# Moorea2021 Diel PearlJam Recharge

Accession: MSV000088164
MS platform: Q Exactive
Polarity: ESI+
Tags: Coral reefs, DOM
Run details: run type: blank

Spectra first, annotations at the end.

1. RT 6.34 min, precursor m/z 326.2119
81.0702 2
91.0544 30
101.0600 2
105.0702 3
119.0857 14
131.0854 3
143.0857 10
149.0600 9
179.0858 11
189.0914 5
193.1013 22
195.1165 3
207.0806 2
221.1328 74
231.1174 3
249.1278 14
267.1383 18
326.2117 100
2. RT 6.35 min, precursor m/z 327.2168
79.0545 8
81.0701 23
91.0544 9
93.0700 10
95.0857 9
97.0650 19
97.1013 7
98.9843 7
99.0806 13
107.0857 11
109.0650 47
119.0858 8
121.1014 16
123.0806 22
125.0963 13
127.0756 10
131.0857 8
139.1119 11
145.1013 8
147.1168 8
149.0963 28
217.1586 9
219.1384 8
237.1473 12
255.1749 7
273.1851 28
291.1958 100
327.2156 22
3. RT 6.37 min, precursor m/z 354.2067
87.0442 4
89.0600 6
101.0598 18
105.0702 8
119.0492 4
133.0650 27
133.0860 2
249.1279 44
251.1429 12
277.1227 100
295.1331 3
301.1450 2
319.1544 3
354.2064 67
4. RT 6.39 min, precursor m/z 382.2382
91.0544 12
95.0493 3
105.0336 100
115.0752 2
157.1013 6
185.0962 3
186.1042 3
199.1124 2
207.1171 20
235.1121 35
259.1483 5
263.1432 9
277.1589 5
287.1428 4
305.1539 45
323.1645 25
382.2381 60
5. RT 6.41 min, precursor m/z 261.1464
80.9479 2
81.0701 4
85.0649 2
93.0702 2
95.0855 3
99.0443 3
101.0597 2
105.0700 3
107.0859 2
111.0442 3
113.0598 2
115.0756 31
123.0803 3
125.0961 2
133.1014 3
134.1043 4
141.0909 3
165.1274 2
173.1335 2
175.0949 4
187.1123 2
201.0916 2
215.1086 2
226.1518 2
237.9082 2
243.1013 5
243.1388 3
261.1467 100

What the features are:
1 (326.2119): Tentative composition C21H28NO2+.
Peak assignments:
- 326.2117: C21H28NO2+ (precursor)
- 267.1383: C18H19O2+ (C3H9N lost)
- 249.1278: C18H17O+ (C3H11NO lost)
- 221.1328: C17H17+ (C4H11NO2 lost)
- 193.1013: C15H13+ (C6H15NO2 lost)
- 189.0914: C12H13O2+ (C9H15N lost)
- 179.0858: C14H11+ (C7H17NO2 lost)
- 149.0600: C9H9O2+ (C12H19N lost)
- 143.0857: C11H11+ (C10H17NO2 lost)
- 119.0857: C9H11+
- 105.0702: C8H9+
- 91.0544: C7H7+
2 (327.2168): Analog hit: FA 18:2;O3 | [M+H-H2O]+ | delta +15.9949 | +O. That gives C18H31O5+. The scaffold is a hypothesis.
Peak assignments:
- 327.2156: C18H31O5+ (precursor)
- 291.1958: C18H27O3+ (2 H2O lost)
- 273.1851: C18H25O2+ (3 H2O lost)
- 255.1749: C18H23O+ (H8O4 lost)
- 149.0963: C10H13O+ (C8H18O4 lost)
- 147.1168: C11H15+ (C7H16O5 lost)
- 145.1013: C11H13+ (C7H18O5 lost)
- 139.1119: C9H15O+ (C9H16O4 lost)
- 131.0857: C10H11+ (C8H20O5 lost)
- 127.0756: C7H11O2+
- 125.0963: C8H13O+
- 123.0806: C8H11O+
- 121.1014: C9H13+
- 119.0858: C9H11+
- 109.0650: C7H9O+
- 107.0857: C8H11+
- 99.0806: C6H11O+
- 97.1013: C7H13+
- 97.0650: C6H9O+
- 95.0857: C7H11+
- 93.0700: C7H9+
- 91.0544: C7H7+
- 81.0701: C6H9+
- 79.0545: C6H7+
3 (354.2067): Composition C22H28NO3+; not identified further.
Peak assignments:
- 354.2064: C22H28NO3+ (precursor)
- 277.1227: C19H17O2+ (C3H11NO lost)
- 251.1429: C18H19O+ (C4H9NO2 lost)
- 249.1279: C18H17O+ (C4H11NO2 lost)
- 133.0650: C9H9O+
- 105.0702: C8H9+
- 101.0598: C5H9O2+
- 87.0442: C4H7O2+
4 (382.2382): Composition C24H32NO3+; not identified further. (p = 0.98).
Peak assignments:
- 382.2381: C24H32NO3+ (precursor)
- 323.1645: C21H23O3+ (C3H9N lost)
- 305.1539: C21H21O2+ (C3H11NO lost)
- 277.1589: C20H21O+ (C4H11NO2 lost)
- 263.1432: C19H19O+ (C5H13NO2 lost)
- 235.1121: C17H15O+ (C7H17NO2 lost)
- 207.1171: C16H15+ (C8H17NO3 lost)
- 157.1013: C12H13+
- 105.0336: C7H5O+
- 91.0544: C7H7+
5 (261.1464): Composition C14H22NaO3+; not identified further. Another ion of the same compound would help confirm this.
Peak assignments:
- 261.1467: C14H22NaO3+ (precursor)
- 187.1123: C13H15O+ (CH7NaO2 lost)
- 173.1335: C13H17+ (CH5NaO3 lost)
- 165.1274: C11H17O+ (C3H5NaO2 lost)
- 141.0909: C8H13O2+ (C6H9NaO lost)
- 133.1014: C10H13+ (C4H9NaO3 lost)
- 125.0961: C8H13O+ (C6H9NaO2 lost)
- 123.0803: C8H11O+ (C6H11NaO2 lost)
- 115.0756: C6H11O2+ (C8H11NaO lost)
- 113.0598: C6H9O2+ (C8H13NaO lost)
- 111.0442: C6H7O2+ (C8H15NaO lost)
- 107.0859: C8H11+ (C6H11NaO3 lost)
- 105.0700: C8H9+ (C6H13NaO3 lost)
- 101.0597: C5H9O2+ (C9H13NaO lost)
- 99.0443: C5H7O2+ (C9H15NaO lost)
- 95.0855: C7H11+ (C7H11NaO3 lost)
- 93.0702: C7H9+ (C7H13NaO3 lost)
- 85.0649: C5H9O+ (C9H13NaO2 lost)
- 81.0701: C6H9+ (C8H13NaO3 lost)
